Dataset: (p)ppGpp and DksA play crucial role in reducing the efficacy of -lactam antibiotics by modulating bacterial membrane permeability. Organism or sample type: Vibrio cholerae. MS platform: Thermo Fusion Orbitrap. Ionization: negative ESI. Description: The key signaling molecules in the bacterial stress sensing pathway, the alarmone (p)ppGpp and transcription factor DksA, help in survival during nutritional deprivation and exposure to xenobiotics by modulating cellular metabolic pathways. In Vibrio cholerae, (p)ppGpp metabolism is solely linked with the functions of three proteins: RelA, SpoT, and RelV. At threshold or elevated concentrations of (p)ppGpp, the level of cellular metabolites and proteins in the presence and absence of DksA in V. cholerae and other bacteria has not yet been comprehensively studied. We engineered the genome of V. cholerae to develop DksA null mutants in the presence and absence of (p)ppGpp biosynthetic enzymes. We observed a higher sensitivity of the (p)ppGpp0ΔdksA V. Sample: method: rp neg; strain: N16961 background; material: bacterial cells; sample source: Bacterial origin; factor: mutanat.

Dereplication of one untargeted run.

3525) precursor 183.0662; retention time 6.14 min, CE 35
++++ (above 60% of base peak)	139.0760 [C8H11O2- (CO2 lost)]
+++ (25-60%)	107.9850,121.0653 [C8H9O- (CH2O3 lost)],124.0523 [C7H8O2-•]
Interpretation: Ion C9H11O4-, likely [M-H]- of C9H12O4; structure open. Estimated probability 0.91.

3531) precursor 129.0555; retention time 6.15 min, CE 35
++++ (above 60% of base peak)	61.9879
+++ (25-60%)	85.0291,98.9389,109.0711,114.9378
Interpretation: Unknown.

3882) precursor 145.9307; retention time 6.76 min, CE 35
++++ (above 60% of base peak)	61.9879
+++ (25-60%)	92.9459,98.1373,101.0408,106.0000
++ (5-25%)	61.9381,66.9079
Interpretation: Not annotated.
